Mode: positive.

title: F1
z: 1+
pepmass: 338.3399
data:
- [95.085, 33, "C7H11+"]
- [97.101, 41, "C7H13+"]
- [100.075, 18, "C5H10NO+"]
- [109.101, 24, "C8H13+"]
- [111.080, 18, "C7H11O+"]
- [111.116, 27, "C8H15+"]
- [114.091, 29, "C6H12NO+"]
- [121.100, 23, "C9H13+"]
- [123.116, 19, "C9H15+"]
- [125.095, 14, "C8H13O+"]
- [128.106, 20, "C7H14NO+"]
- [135.116, 32, "C10H15+"]
- [149.132, 30, "C11H17+"]
- [163.147, 16, "C12H19+"]
- [177.163, 12, "C13H21+"]
- [303.303, 60, "C22H39+ loss of H2O + NH3"]
- [321.313, 47, "C22H41O+ loss of NH3"]
- [338.340, 100, "precursor"]
Assignment: Ion C22H44NO+, likely [M+H]+ of C22H43NO; structure open. Class: Fatty Acyls. (p = 0.97). RT = 32.0 min

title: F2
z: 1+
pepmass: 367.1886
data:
- [147.043, 39, "C9H7O2+"]
- [233.153, 68, "C15H21O2+"]
- [249.148, 13, "C15H21O3+"]
- [273.066, 3]
- [284.294, 34]
- [285.297, 6]
- [311.127, 5, "C19H19O4+ loss of C4H8"]
- [321.184, 27, "C22H25O2+ loss of CH2O2"]
- [349.178, 100, "C23H25O3+ loss of H2O"]
- [367.189, 96, "precursor"]
Assignment: Composition C23H27O4+; not identified further. (p = 0.99). RT = 31.2 min

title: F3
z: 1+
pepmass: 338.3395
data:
- [95.085, 64, "C7H11+"]
- [97.101, 96, "C7H13+"]
- [100.075, 34, "C5H10NO+"]
- [109.101, 53, "C8H13+"]
- [111.080, 31, "C7H11O+"]
- [111.116, 52, "C8H15+"]
- [114.091, 54, "C6H12NO+"]
- [121.101, 49, "C9H13+"]
- [123.116, 33, "C9H15+"]
- [125.096, 26, "C8H13O+"]
- [128.106, 40, "C7H14NO+"]
- [135.116, 71, "C10H15+"]
- [139.111, 26, "C9H15O+"]
- [149.132, 60, "C11H17+"]
- [163.147, 37, "C12H19+"]
- [303.303, 73, "C22H39+ loss of H2O + NH3"]
- [321.314, 48, "C22H41O+ loss of NH3"]
- [338.340, 100, "precursor"]
Assignment: Ion C22H44NO+, likely [M+H]+ of C22H43NO; structure open. Class: Fatty Acyls. (p = 0.94). RT = 33.0 min

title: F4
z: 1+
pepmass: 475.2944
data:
- [251.045, 57, "C12H12O4P+"]
- [307.108, 100, "C16H20O4P+"]
- [363.170, 71, "C20H28O4P+"]
- [419.232, 37, "C24H36O4P+ loss of C4H8"]
- [419.304, 4]
Assignment: Ion C28H44O4P+, likely [M+H]+ of C28H43O4P; structure open. Class: Organic phosphoric acids and derivatives. (p = 0.99). RT = 31.8 min.
Candidates for C28H43O4P [M+H]+, with the chance of each: bis(2,4-ditert-butylphenyl) hydrogen phosphate, CC(C)(C)c1ccc(OP(=O)(O)Oc2ccc(C(C)(C)C)cc2C(C)(C)C)c(C(C)(C)C)c1: 0.36; not listed: 0.64

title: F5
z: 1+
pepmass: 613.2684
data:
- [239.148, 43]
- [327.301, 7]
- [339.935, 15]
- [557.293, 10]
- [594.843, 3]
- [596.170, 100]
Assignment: No annotation. RT = 34.6 min

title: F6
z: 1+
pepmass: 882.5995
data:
- [126.117, 3]
- [147.083, 4]
- [166.873, 4]
- [184.072, 100, "C5H15NO4P+"]
- [199.071, 5, "C6H16O5P+"]
- [216.232, 4, "C13H30NO+"]
- [253.928, 4]
- [283.017, 34]
- [293.882, 5]
- [367.879, 5]
- [375.051, 4]
- [467.014, 4]
- [517.434, 4, "C30H62O4P+"]
- [618.977, 4]
- [622.947, 5]
- [750.112, 5]
- [795.483, 7]
- [882.591, 38, "precursor"]
Assignment: Level 3: PC 44:10 | C52H84NO8P | [M+H]+. RT = 32.9 min

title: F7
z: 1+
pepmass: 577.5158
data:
- [93.069, 12, "C7H9+"]
- [95.085, 100, "C7H11+"]
- [97.101, 41, "C7H13+"]
- [107.085, 11, "C8H11+"]
- [109.101, 59, "C8H13+"]
- [111.116, 14, "C8H15+"]
- [121.100, 35, "C9H13+"]
- [123.116, 28, "C9H15+"]
- [135.116, 28, "C10H15+"]
- [137.132, 7, "C10H17+"]
- [149.132, 13, "C11H17+"]
- [151.147, 5, "C11H19+"]
- [165.163, 5, "C12H21+"]
- [239.236, 4]
- [247.241, 6, "C18H31+"]
- [265.250, 7, "C18H33O+"]
- [577.516, 10, "precursor"]
Assignment: Composition C37H69O4+; not identified further. Class: Glycerolipids. (p = 1.00). RT = 31.3 min

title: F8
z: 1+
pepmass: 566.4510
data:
- [104.107, 100, "C5H14NO+"]
- [124.999, 3]
- [184.072, 17, "C5H15NO4P+"]
- [566.451, 26, "precursor"]
Assignment: Composition C30H65NO6P+; not identified further. Class: Glycerophospholipids. (p = 1.00). RT = 31.8 min

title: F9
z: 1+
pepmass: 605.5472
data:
- [93.069, 6, "C7H9+"]
- [95.085, 63, "C7H11+"]
- [97.101, 36, "C7H13+"]
- [107.085, 7, "C8H11+"]
- [109.101, 44, "C8H13+"]
- [111.116, 22, "C8H15+"]
- [121.101, 25, "C9H13+"]
- [123.116, 23, "C9H15+"]
- [135.116, 26, "C10H15+"]
- [137.132, 9, "C10H17+"]
- [149.132, 11, "C11H17+"]
- [151.147, 8, "C11H19+"]
- [163.147, 6, "C12H19+"]
- [165.163, 6, "C12H21+"]
- [247.241, 10, "C18H31+"]
- [265.251, 23, "C18H33O+"]
- [267.267, 8, "C18H35O+"]
- [605.547, 100, "precursor"]
Assignment: Ion C39H73O4+, likely [M+H-H2O]+ of C39H74O5; structure open. Class: Glycerolipids. (p = 0.95). RT = 34.6 min

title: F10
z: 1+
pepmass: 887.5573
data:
- [184.072, 23, "C9H12O4+•"]
- [265.007, 4]
- [269.225, 4]
- [283.017, 100, "C6H13NaO9P+"]
- [284.022, 3]
- [341.302, 7]
- [605.545, 17]
- [627.537, 4]
Assignment: Ion C45H85NaO13P+, likely [M+Na]+ of C45H85O13P; structure open. Class: Glycerophospholipids. (p = 0.97). RT = 33.1 min

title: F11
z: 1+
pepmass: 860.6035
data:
- [184.072, 22, "C9H12O4+•"]
- [207.997, 4]
- [252.267, 21, "C17H34N+"]
- [264.267, 100, "C18H34N+"]
- [272.257, 5, "C16H34NO2+"]
- [282.278, 8, "C18H36NO+"]
- [283.017, 14]
- [506.491, 6, "C33H64NO2+"]
- [518.490, 17, "C34H64NO2+"]
- [520.506, 10, "C34H66NO2+"]
- [536.500, 4, "C34H66NO3+"]
Assignment: Ion C46H86NO13+, likely [M+H]+ of C46H85NO13; structure open. Class: Sphingolipids. (p = 0.99). RT = 32.2 min

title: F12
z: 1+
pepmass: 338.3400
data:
- [95.085, 24, "C7H11+"]
- [97.064, 10, "C6H9O+"]
- [97.101, 33, "C7H13+"]
- [100.075, 12, "C5H10NO+"]
- [109.101, 19, "C8H13+"]
- [111.116, 21, "C8H15+"]
- [114.091, 21, "C6H12NO+"]
- [121.101, 19, "C9H13+"]
- [123.116, 12, "C9H15+"]
- [125.095, 11, "C8H13O+"]
- [128.106, 17, "C7H14NO+"]
- [135.116, 28, "C10H15+"]
- [142.122, 10, "C8H16NO+"]
- [149.132, 21, "C11H17+"]
- [163.147, 14, "C12H19+"]
- [303.303, 46, "C22H39+ loss of H2O + NH3"]
- [321.313, 35, "C22H41O+ loss of NH3"]
- [338.340, 100, "precursor"]
Assignment: Ion C22H44NO+, likely [M+H]+ of C22H43NO; structure open. Class: Fatty Acyls. (p = 0.97). RT = 30.9 min

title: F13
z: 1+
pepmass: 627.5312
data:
- [91.054, 19, "C7H7+"]
- [93.069, 14, "C7H9+"]
- [95.085, 39, "C7H11+"]
- [97.101, 15, "C7H13+"]
- [105.069, 16, "C8H9+"]
- [107.085, 9, "C8H11+"]
- [109.101, 22, "C8H13+"]
- [117.069, 10, "C9H9+"]
- [119.085, 26, "C9H11+"]
- [121.100, 11, "C9H13+"]
- [123.116, 12, "C9H15+"]
- [131.085, 9, "C10H11+"]
- [133.100, 20, "C10H13+"]
- [147.116, 9, "C11H15+"]
- [203.178, 17, "C15H23+"]
- [341.303, 100, "C21H41O3+"]
- [395.313, 8, "C24H43O4+"]
- [627.532, 20, "precursor"]
Assignment: Ion C41H71O4+, likely [M+H-H2O]+ of C41H72O5; structure open. Class: Glycerolipids. (p = 0.95). RT = 31.7 min

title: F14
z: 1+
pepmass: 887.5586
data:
- [184.073, 10, "C9H12O4+•"]
- [265.009, 5]
- [283.018, 100, "C6H13NaO9P+"]
- [341.303, 6, "C21H41O3+"]
- [605.548, 18, "C39H73O4+"]
- [627.529, 3]
Assignment: Ion C45H85NaO13P+, likely [M+Na]+ of C45H85O13P; structure open. Class: Glycerophospholipids. (p = 0.97). RT = 31.0 min

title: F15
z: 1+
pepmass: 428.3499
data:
- [95.085, 31, "C7H11+"]
- [98.984, 22]
- [106.086, 12, "C4H12NO2+"]
- [113.096, 19, "C7H13O+"]
- [123.116, 100, "C9H15+"]
- [141.127, 24, "C9H17O+"]
- [185.153, 34, "C11H21O2+"]
- [187.075, 14, "C12H11O2+"]
- [192.182, 6]
- [201.097, 6]
- [208.954, 7]
- [270.278, 54, "C17H36NO+"]
- [288.289, 53, "C17H38NO2+"]
- [298.311, 8]
- [309.277, 36, "C20H37O2+"]
- [311.293, 79, "C20H39O2+"]
- [400.364, 8]
- [410.338, 8, "C28H44NO+ loss of H2O"]
Assignment: Formula only (level 4): C28H45NO2, [M+H]+. RT = 31.5 min

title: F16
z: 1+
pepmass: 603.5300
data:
- [93.070, 21, "C7H9+"]
- [95.085, 100, "C7H11+"]
- [97.101, 41, "C7H13+"]
- [107.085, 18, "C8H11+"]
- [109.101, 66, "C8H13+"]
- [111.116, 19, "C8H15+"]
- [121.101, 52, "C9H13+"]
- [123.116, 31, "C9H15+"]
- [135.116, 45, "C10H15+"]
- [137.132, 12, "C10H17+"]
- [149.132, 25, "C11H17+"]
- [151.147, 9, "C11H19+"]
- [153.126, 8, "C10H17O+"]
- [163.147, 12, "C12H19+"]
- [165.163, 7, "C12H21+"]
- [247.240, 14, "C18H31+"]
- [265.251, 23, "C18H33O+"]
- [603.531, 51, "precursor"]
Assignment: Ion C39H71O4+, likely [M+H-H2O]+ of C39H72O5; structure open. Class: Glycerolipids. (p = 0.96). RT = 33.9 min

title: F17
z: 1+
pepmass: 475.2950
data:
- [251.045, 6, "C12H12O4P+"]
- [307.107, 46, "C16H20O4P+"]
- [363.169, 100, "C20H28O4P+"]
- [419.232, 34, "C24H36O4P+ loss of C4H8"]
Assignment: Ion C28H44O4P+, likely [M+H]+ of C28H43O4P; structure open. Class: Organic phosphoric acids and derivatives. (p = 0.99). RT = 30.7 min.
Candidates for C28H43O4P [M+H]+, with the chance of each: bis(2,4-ditert-butylphenyl) hydrogen phosphate, CC(C)(C)c1ccc(OP(=O)(O)Oc2ccc(C(C)(C)C)cc2C(C)(C)C)c(C(C)(C)C)c1: 0.36; not listed: 0.64

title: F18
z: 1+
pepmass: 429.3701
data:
- [149.095, 7, "C10H13O+"]
- [163.111, 20, "C11H15O+"]
- [165.090, 100, "C10H13O2+"]
- [175.111, 6, "C12H15O+"]
- [177.090, 8, "C11H13O2+"]
- [185.153, 17, "C11H21O2+"]
- [191.106, 12, "C12H15O2+"]
- [201.126, 4]
- [205.121, 14, "C13H17O2+"]
- [219.137, 11, "C14H19O2+"]
- [233.153, 6, "C15H21O2+"]
- [270.278, 19]
- [271.281, 4]
- [275.200, 4]
- [289.215, 4]
- [303.230, 4, "C20H31O2+"]
- [401.340, 6, "C27H45O2+ loss of C2H4"]
- [429.372, 39, "precursor"]
Assignment: Composition C29H49O2+; not identified further. Class: Prenol lipids. (p = 0.99). RT = 32.6 min

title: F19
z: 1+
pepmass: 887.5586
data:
- [184.072, 12, "C9H12O4+•"]
- [265.005, 4]
- [269.226, 3]
- [283.017, 100, "C6H13NaO9P+"]
- [341.302, 5, "C21H41O3+"]
- [605.545, 18]
- [627.531, 5]
Assignment: Ion C45H85NaO13P+, likely [M+Na]+ of C45H85O13P; structure open. Class: Glycerophospholipids. (p = 0.98). RT = 34.2 min

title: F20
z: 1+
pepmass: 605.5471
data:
- [93.069, 6, "C7H9+"]
- [95.085, 63, "C7H11+"]
- [97.101, 34, "C7H13+"]
- [107.085, 8, "C8H11+"]
- [109.101, 45, "C8H13+"]
- [111.116, 22, "C8H15+"]
- [121.101, 27, "C9H13+"]
- [123.116, 25, "C9H15+"]
- [135.116, 24, "C10H15+"]
- [137.132, 9, "C10H17+"]
- [149.132, 12, "C11H17+"]
- [151.147, 6, "C11H19+"]
- [163.147, 4, "C12H19+"]
- [165.163, 5, "C12H21+"]
- [247.240, 11, "C18H31+"]
- [265.251, 25, "C18H33O+"]
- [267.267, 8, "C18H35O+"]
- [605.547, 100, "precursor"]
Assignment: Ion C39H73O4+, likely [M+H-H2O]+ of C39H74O5; structure open. Class: Glycerolipids. (p = 0.95). RT = 31.3 min

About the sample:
Sample origin: Homo sapiens
Acquired on: LTQ Orbitrap Velos
Preparation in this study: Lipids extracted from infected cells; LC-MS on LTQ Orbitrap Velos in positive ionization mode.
Sample metadata: treatment: icSARS-CoV infection; material: cells; time: 48 h post-infection; strain: 2B4; dose: MOI 5; method: lipidomics, positive ionization, LTQ Orbitrap Velos
Title: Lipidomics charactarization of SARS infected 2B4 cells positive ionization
Keywords: proteomics
